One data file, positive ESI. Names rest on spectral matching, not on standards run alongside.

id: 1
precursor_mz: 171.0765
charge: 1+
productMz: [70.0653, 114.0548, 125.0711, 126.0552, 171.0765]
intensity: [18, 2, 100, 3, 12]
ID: The ion is C7H11N2O3+. Likely class: Carboxylic acids and derivatives. (p = 1.00). tR 57 s. CE 32.
Assigned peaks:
  m/z 70.0653 C4H8N+
  m/z 125.0711 C6H9N2O+
  m/z 171.0765 C7H11N2O3+ precursor

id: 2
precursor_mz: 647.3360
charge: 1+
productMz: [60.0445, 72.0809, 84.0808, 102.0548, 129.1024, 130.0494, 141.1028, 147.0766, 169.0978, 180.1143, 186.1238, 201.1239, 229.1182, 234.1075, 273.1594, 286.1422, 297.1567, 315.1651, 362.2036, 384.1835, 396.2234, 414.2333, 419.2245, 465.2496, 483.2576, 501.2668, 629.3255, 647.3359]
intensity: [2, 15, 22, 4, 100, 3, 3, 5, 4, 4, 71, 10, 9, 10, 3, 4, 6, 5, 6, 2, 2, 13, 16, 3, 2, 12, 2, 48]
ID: Ion C26H47N8O11+, likely [M+H]+ of C26H46N8O11; structure open. Likely class: Carboxylic acids and derivatives. (p = 0.99). tR 60 s. CE 32.
Assigned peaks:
  m/z 72.0809 C4H10N+
  m/z 84.0808 C5H10N+
  m/z 129.1024 C6H13N2O+
  m/z 147.0766 C5H11N2O3+
  m/z 186.1238 C8H16N3O2+
  m/z 201.1239 C9H17N2O3+
  m/z 229.1182 C10H17N2O4+
  m/z 315.1651 C12H27O9+
  m/z 362.2036 C14H28N5O6+
  m/z 414.2333 C17H36NO10+
  m/z 501.2668 C21H37N6O8+
  m/z 647.3359 C26H47N8O11+ precursor

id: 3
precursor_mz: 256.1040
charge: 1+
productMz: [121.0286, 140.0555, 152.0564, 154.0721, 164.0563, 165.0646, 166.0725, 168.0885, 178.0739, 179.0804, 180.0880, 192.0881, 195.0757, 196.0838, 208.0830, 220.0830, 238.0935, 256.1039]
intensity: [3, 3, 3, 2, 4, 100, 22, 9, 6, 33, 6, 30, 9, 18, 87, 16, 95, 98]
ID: Ion C9H14N5O4+, likely [M+H]+ of C9H13N5O4; structure open. Likely class: Pteridines and derivatives. (p = 1.00). tR 59 s. CE 32.
Possible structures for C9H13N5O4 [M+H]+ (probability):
  7,8-Dihydroneopterin, N=c1nc(O)c2c([nH]1)NCC(C(O)C(O)CO)=N2 (0.20)
  Nc1nc2c(c(=O)[nH]1)NCC(C(O)C(O)CO)=N2 (0.06)
  something else (0.74)
Assigned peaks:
  m/z 164.0563 C6H6N5O+
  m/z 165.0646 C6H7N5O+•
  m/z 166.0725 C6H8N5O+
  m/z 168.0885 C6H10N5O+
  m/z 179.0804 C7H9N5O+•
  m/z 180.0880 C7H10N5O+
  m/z 192.0881 C8H10N5O+
  m/z 196.0838 C7H10N5O2+
  m/z 208.0830 C8H10N5O2+
  m/z 220.0830 C9H10N5O2+
  m/z 238.0935 C9H12N5O3+
  m/z 256.1039 C9H14N5O4+ precursor

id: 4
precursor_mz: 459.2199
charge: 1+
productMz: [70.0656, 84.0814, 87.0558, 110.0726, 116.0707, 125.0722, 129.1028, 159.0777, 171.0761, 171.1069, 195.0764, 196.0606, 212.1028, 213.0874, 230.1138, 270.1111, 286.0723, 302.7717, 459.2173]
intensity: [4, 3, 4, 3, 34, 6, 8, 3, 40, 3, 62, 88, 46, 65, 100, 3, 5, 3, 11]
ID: The ion is C18H31N6O8+. Likely class: Carboxylic acids and derivatives. (p = 0.99). tR 57 s. CE 32.
Assigned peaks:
  m/z 70.0656 C4H8N+
  m/z 87.0558 C3H7N2O+
  m/z 116.0707 C5H10NO2+
  m/z 129.1028 C6H13N2O+
  m/z 171.0761 C7H11N2O3+
  m/z 195.0764 C9H11N2O3+
  m/z 196.0606 C9H10NO4+
  m/z 212.1028 C9H14N3O3+
  m/z 213.0874 C9H13N2O4+
  m/z 230.1138 C9H16N3O4+
  m/z 286.0723 C15H12NO5+
  m/z 459.2173 C18H31N6O8+ precursor

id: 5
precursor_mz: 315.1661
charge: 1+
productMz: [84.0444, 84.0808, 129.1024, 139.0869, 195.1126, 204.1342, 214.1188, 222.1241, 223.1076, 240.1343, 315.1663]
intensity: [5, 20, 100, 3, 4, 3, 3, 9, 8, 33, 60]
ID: The ion is C13H23N4O5+. (p = 0.94). tR 58 s. CE 32.
Assigned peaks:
  m/z 84.0444 C4H6NO+
  m/z 84.0808 C5H10N+
  m/z 129.1024 C6H13N2O+
  m/z 195.1126 C10H15N2O2+
  m/z 222.1241 C11H16N3O2+
  m/z 223.1076 C11H15N2O3+
  m/z 240.1343 C11H18N3O3+
  m/z 315.1663 C13H23N4O5+ precursor

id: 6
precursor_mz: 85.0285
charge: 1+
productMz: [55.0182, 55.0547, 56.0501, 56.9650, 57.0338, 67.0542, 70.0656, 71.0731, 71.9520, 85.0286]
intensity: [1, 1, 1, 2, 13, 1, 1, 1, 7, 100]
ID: The ion is C4H5O2+. May be an in-source fragment. (p = 0.99). tR 57 s. CE 32.
Assigned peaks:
  m/z 55.0182 C3H3O+
  m/z 57.0338 C3H5O+
  m/z 85.0286 C4H5O2+ precursor

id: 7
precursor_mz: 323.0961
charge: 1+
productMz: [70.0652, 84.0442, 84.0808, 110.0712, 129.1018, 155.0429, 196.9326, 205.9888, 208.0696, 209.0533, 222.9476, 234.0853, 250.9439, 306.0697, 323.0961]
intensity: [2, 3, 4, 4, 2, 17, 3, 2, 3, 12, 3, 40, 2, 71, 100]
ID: The ion is C11H16N4NaO6+. This ion alone may not settle the call. (p = 0.98). tR 62 s. CE 32.
Assigned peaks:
  m/z 84.0808 C5H10N+
  m/z 110.0712 C5H8N3+
  m/z 155.0429 C4H8N2NaO3+
  m/z 208.0696 C7H11N3NaO3+
  m/z 209.0533 C7H10N2NaO4+
  m/z 234.0853 C9H13N3NaO3+
  m/z 306.0697 C11H13N3NaO6+
  m/z 323.0961 C11H16N4NaO6+ precursor

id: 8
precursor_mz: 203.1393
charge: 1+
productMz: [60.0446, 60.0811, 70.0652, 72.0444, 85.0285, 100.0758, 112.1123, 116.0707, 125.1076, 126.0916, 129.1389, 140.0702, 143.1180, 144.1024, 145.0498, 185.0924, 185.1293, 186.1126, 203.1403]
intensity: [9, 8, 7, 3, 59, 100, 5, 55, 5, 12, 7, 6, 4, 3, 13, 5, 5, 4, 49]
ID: The ion is C9H19N2O3+. (p = 0.98). tR 60 s. CE 32.
Possible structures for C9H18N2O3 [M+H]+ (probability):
  N-Acetylisoputreanine, CC(=O)NCCCNCCCC(=O)O (0.18)
  something else (0.82)
Assigned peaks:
  m/z 60.0446 C2H6NO+
  m/z 60.0811 C3H10N+
  m/z 70.0652 C4H8N+
  m/z 85.0285 C4H5O2+
  m/z 100.0758 C5H10NO+
  m/z 112.1123 C7H14N+
  m/z 116.0707 C5H10NO2+
  m/z 125.1076 C7H13N2+
  m/z 126.0916 C7H12NO+
  m/z 129.1389 C7H17N2+
  m/z 140.0702 C7H10NO2+
  m/z 185.1293 C9H17N2O2+
  m/z 186.1126 C9H16NO3+
  m/z 203.1403 C9H19N2O3+ precursor

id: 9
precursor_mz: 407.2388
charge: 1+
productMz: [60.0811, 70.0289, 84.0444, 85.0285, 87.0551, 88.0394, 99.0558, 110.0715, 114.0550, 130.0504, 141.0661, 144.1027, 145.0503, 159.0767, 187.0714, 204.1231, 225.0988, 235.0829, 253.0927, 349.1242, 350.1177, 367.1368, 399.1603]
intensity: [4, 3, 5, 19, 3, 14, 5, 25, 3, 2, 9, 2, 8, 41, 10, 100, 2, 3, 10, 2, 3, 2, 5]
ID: The ion is C18H35N2O8+. (p = 0.97). tR 58 s. CE 32.
Assigned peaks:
  m/z 84.0444 C4H6NO+
  m/z 85.0285 C4H5O2+
  m/z 88.0394 C3H6NO2+
  m/z 99.0558 C4H7N2O+
  m/z 141.0661 C6H9N2O2+
  m/z 145.0503 C6H9O4+
  m/z 159.0767 C6H11N2O3+
  m/z 187.0714 C7H11N2O4+
  m/z 204.1231 C9H18NO4+
  m/z 253.0927 C9H17O8+

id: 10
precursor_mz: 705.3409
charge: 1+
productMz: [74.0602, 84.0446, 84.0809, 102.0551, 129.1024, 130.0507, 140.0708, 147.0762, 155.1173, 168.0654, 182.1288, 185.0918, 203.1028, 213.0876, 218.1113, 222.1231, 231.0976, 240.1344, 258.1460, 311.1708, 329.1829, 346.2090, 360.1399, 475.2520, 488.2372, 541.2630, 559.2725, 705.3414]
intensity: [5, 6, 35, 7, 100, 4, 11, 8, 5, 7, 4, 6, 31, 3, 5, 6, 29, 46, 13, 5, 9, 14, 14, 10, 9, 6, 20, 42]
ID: Ion C28H49N8O13+, likely [M+H]+ of C28H48N8O13; structure open. (p = 0.99). tR 61 s. CE 32.
Assigned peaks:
  m/z 74.0602 C3H8NO+
  m/z 84.0446 C4H6NO+
  m/z 84.0809 C5H10N+
  m/z 102.0551 C4H8NO2+
  m/z 129.1024 C6H13N2O+
  m/z 130.0507 C5H8NO3+
  m/z 140.0708 C7H10NO2+
  m/z 147.0762 C5H11N2O3+
  m/z 155.1173 C8H15N2O+
  m/z 168.0654 C8H10NO3+
  m/z 185.0918 C8H13N2O3+
  m/z 203.1028 C8H15N2O4+
  m/z 222.1231 C11H16N3O2+
  m/z 231.0976 C9H15N2O5+
  m/z 240.1344 C11H18N3O3+
  m/z 346.2090 C14H28N5O5+
  m/z 475.2520 C19H35N6O8+
  m/z 559.2725 C23H39N6O10+
  m/z 705.3414 C28H49N8O13+ precursor

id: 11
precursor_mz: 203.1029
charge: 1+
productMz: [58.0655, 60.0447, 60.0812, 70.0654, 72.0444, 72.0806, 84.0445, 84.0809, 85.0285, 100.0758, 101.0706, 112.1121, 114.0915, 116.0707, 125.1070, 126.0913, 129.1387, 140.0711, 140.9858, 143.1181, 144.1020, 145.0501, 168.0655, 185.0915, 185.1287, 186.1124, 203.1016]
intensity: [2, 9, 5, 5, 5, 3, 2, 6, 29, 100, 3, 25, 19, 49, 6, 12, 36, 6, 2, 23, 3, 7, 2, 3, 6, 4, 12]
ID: The ion is C8H15N2O4+. (p = 0.90). tR 62 s. CE 32.
Assigned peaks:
  m/z 60.0447 C2H6NO+
  m/z 60.0812 C3H10N+
  m/z 70.0654 C4H8N+
  m/z 72.0444 C3H6NO+
  m/z 84.0809 C5H10N+
  m/z 85.0285 C4H5O2+
  m/z 100.0758 C5H10NO+
  m/z 112.1121 C7H14N+
  m/z 114.0915 C6H12NO+
  m/z 116.0707 C5H10NO2+
  m/z 125.1070 C7H13N2+
  m/z 126.0913 C7H12NO+
  m/z 140.0711 C7H10NO2+
  m/z 145.0501 C6H9O4+
  m/z 203.1016 C8H15N2O4+ precursor

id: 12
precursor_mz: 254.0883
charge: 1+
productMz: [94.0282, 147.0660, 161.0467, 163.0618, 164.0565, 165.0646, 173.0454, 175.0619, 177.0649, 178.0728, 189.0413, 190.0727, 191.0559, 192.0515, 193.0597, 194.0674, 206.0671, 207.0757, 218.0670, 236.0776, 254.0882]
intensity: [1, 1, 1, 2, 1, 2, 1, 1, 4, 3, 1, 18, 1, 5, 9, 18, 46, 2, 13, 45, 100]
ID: Ion C9H12N5O4+, likely [M+H]+ of C9H11N5O4; structure open. Likely class: Pteridines and derivatives. (p = 1.00). tR 62 s. CE 32.
Possible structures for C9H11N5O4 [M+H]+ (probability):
  Neopterin, Nc1nc(O)c2nc(C(O)C(O)CO)cnc2n1 (0.30)
  Nc1nc2nc(C(O)C(O)CO)cnc2c(=O)[nH]1 (0.25)
  something else (0.45)
Assigned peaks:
  m/z 178.0728 C7H8N5O+
  m/z 190.0727 C8H8N5O+
  m/z 192.0515 C7H6N5O2+
  m/z 193.0597 C7H7N5O2+•
  m/z 194.0674 C7H8N5O2+
  m/z 206.0671 C8H8N5O2+
  m/z 218.0670 C9H8N5O2+
  m/z 236.0776 C9H10N5O3+
  m/z 254.0882 C9H12N5O4+ precursor

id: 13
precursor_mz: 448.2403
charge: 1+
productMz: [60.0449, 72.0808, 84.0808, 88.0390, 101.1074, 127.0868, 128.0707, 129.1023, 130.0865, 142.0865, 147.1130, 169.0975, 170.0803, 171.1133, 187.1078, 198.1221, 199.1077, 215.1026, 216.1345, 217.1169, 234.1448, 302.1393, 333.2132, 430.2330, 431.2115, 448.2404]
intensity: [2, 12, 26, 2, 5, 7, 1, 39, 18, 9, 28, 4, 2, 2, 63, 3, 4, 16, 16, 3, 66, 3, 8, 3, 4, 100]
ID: Ion C18H34N5O8+, likely [M+H]+ of C18H33N5O8; structure open. Likely class: Polypeptides. (p = 1.00). tR 62 s. CE 32.
Possible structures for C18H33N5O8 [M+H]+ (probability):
  CC(C)C(NC(=O)C(N)CC(=O)O)C(=O)NC(CO)C(=O)NC(CCCCN)C(=O)O (in silico) (0.15)
  something else (0.85)
Assigned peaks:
  m/z 72.0808 C4H10N+
  m/z 84.0808 C5H10N+
  m/z 101.1074 C5H13N2+
  m/z 127.0868 C6H11N2O+
  m/z 129.1023 C6H13N2O+
  m/z 130.0865 C6H12NO2+
  m/z 142.0865 C7H12NO2+
  m/z 147.1130 C6H15N2O2+
  m/z 169.0975 C8H13N2O2+
  m/z 187.1078 C8H15N2O3+
  m/z 199.1077 C9H15N2O3+
  m/z 215.1026 C9H15N2O4+
  m/z 216.1345 C9H18N3O3+
  m/z 234.1448 C9H20N3O4+
  m/z 333.2132 C14H29N4O5+
  m/z 448.2404 C18H34N5O8+ precursor

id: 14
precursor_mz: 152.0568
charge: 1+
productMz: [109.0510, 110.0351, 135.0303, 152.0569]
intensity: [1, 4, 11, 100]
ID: The ion is C5H6N5O+. Likely class: Imidazopyrimidines. (p = 1.00). tR 58 s. CE 32.
Assigned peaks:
  m/z 109.0510 C4H5N4+
  m/z 110.0351 C4H4N3O+
  m/z 135.0303 C5H3N4O+
  m/z 152.0569 C5H6N5O+ precursor

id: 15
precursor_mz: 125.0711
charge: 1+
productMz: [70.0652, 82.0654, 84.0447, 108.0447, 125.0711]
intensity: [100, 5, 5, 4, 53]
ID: The ion is C6H9N2O+. May be an in-source fragment. (p = 0.99). tR 58 s. CE 32.
Assigned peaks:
  m/z 70.0652 C4H8N+
  m/z 82.0654 C5H8N+
  m/z 84.0447 C4H6NO+
  m/z 108.0447 C6H6NO+
  m/z 125.0711 C6H9N2O+ precursor

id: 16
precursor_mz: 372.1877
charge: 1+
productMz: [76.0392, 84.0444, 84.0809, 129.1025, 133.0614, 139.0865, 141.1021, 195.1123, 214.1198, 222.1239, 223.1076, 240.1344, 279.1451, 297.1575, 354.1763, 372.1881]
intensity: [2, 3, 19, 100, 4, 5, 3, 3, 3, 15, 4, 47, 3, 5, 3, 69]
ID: Ion C15H26N5O6+, likely [M+H]+ of C15H25N5O6; structure open. Likely class: Polypeptides. (p = 0.97). tR 58 s. CE 32.
Possible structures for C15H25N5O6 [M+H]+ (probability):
  NCCCCC(NC(=O)C1CCC(=O)N1)C(=O)NCC(=O)NCC(=O)O (in silico) (0.20)
  something else (0.80)
Assigned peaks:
  m/z 84.0809 C5H10N+
  m/z 129.1025 C6H13N2O+
  m/z 133.0614 C4H9N2O3+
  m/z 139.0865 C7H11N2O+
  m/z 222.1239 C11H16N3O2+
  m/z 240.1344 C11H18N3O3+
  m/z 372.1881 C15H26N5O6+ precursor

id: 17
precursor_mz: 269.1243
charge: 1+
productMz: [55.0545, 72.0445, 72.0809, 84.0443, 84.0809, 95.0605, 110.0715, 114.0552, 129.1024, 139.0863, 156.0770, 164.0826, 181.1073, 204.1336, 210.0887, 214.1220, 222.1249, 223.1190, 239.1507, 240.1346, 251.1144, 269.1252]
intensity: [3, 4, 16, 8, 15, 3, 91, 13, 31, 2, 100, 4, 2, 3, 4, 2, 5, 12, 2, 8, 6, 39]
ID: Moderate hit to N-Acetyl-L-carnosine, CC(=O)NCCC(=O)NC(Cc1cnc[nH]1)C(=O)O; C11H16N4O4 as [M+H]+. The formula is firmer than the structure. Compound class: Organic acids and derivatives / Peptidomimetics. tR 61 s. CE 32.
Assigned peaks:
  m/z 72.0445 C3H6NO+
  m/z 95.0605 C5H7N2+
  m/z 110.0715 C5H8N3+
  m/z 114.0552 C5H8NO2+
  m/z 156.0770 C6H10N3O2+
  m/z 164.0826 C8H10N3O+
  m/z 223.1190 C10H15N4O2+
  m/z 251.1144 C11H15N4O3+
  m/z 269.1252 C11H17N4O4+ precursor

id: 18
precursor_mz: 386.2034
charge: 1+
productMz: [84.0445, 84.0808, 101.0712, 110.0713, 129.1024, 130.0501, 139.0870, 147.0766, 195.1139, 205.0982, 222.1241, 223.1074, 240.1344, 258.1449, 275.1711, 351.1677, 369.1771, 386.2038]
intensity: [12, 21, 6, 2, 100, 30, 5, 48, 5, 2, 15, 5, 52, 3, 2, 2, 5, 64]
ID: Ion C16H28N5O6+, likely [M+H]+ of C16H27N5O6; structure open. Likely class: Polypeptides. (p = 0.81). tR 62 s. CE 32.
Possible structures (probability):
  NCCCCC(NC(=O)C1CCC(=O)N1)C(=O)NC(CCC(N)=O)C(=O)O as [M+H]+ (in silico) (0.19)
  Glu-Lys-Gln, NCCCCC(NC(=O)C(N)CCC(=O)O)C(=O)NC(CCC(N)=O)C(=O)O as [M+H-H2O]+ (0.04)
  something else (0.77)
Assigned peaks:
  m/z 84.0445 C4H6NO+
  m/z 84.0808 C5H10N+
  m/z 101.0712 C4H9N2O+
  m/z 129.1024 C6H13N2O+
  m/z 130.0501 C5H8NO3+
  m/z 139.0870 C7H11N2O+
  m/z 147.0766 C5H11N2O3+
  m/z 195.1139 C10H15N2O2+
  m/z 222.1241 C11H16N3O2+
  m/z 223.1074 C11H15N2O3+
  m/z 240.1344 C11H18N3O3+
  m/z 369.1771 C16H25N4O6+
  m/z 386.2038 C16H28N5O6+ precursor

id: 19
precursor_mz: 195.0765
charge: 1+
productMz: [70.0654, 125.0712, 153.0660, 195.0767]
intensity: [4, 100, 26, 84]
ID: The ion is C9H11N2O3+. May be an in-source fragment. (p = 1.00). tR 57 s. CE 32.
Assigned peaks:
  m/z 125.0712 C6H9N2O+
  m/z 153.0660 C7H9N2O2+
  m/z 195.0767 C9H11N2O3+ precursor

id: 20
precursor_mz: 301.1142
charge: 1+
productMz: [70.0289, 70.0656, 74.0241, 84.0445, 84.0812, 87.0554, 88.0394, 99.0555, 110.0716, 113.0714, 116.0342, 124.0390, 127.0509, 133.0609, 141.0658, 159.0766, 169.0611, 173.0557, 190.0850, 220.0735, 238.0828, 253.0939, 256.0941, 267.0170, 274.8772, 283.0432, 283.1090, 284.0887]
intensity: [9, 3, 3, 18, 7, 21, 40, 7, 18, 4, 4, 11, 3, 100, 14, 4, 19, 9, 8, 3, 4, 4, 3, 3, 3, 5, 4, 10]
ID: The ion is C11H17N4O6+. (p = 1.00). tR 62 s. CE 32.
Assigned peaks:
  m/z 70.0289 C3H4NO+
  m/z 84.0445 C4H6NO+
  m/z 84.0812 C5H10N+
  m/z 87.0554 C3H7N2O+
  m/z 88.0394 C3H6NO2+
  m/z 99.0555 C4H7N2O+
  m/z 110.0716 C5H8N3+
  m/z 113.0714 C5H9N2O+
  m/z 116.0342 C4H6NO3+
  m/z 124.0390 C6H6NO2+
  m/z 133.0609 C4H9N2O3+
  m/z 141.0658 C6H9N2O2+
  m/z 159.0766 C6H11N2O3+
  m/z 169.0611 C7H9N2O3+
  m/z 173.0557 C6H9N2O4+
  m/z 238.0828 C10H12N3O4+
  m/z 284.0887 C11H14N3O6+

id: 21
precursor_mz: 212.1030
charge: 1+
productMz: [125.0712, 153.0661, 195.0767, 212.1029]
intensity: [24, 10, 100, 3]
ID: The ion is C9H14N3O3+. Likely class: Carboxylic acids and derivatives. (p = 1.00). tR 59 s. CE 32.
Assigned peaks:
  m/z 125.0712 C6H9N2O+
  m/z 153.0661 C7H9N2O2+
  m/z 195.0767 C9H11N2O3+
  m/z 212.1029 C9H14N3O3+ precursor

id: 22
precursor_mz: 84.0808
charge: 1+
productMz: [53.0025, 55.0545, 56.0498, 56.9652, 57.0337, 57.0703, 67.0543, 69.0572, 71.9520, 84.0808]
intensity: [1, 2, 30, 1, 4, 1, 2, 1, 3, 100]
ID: The ion is C5H10N+. (p = 1.00). tR 59 s. CE 32.
Possible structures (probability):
  Prolinol, OCC1CCCN1 as [M+H-H2O]+ (0.07)
  piperidin-3-ol, OC1CCCNC1 as [M+H-H2O]+ (0.07)
  Tetrahydropyridine, C1=CNCCC1 as [M+H]+ (0.05)
  something else (0.81)
Assigned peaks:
  m/z 55.0545 C4H7+
  m/z 56.0498 C3H6N+
  m/z 67.0543 C5H7+
  m/z 84.0808 C5H10N+ precursor

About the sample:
Sample origin: Homo sapiens
Mass spectrometer: Thermo Q Exactive HF-X Orbitrap
Material: seminal plasma
Birth outcome: Live birth
Clinical group: normal semen quality
Sample: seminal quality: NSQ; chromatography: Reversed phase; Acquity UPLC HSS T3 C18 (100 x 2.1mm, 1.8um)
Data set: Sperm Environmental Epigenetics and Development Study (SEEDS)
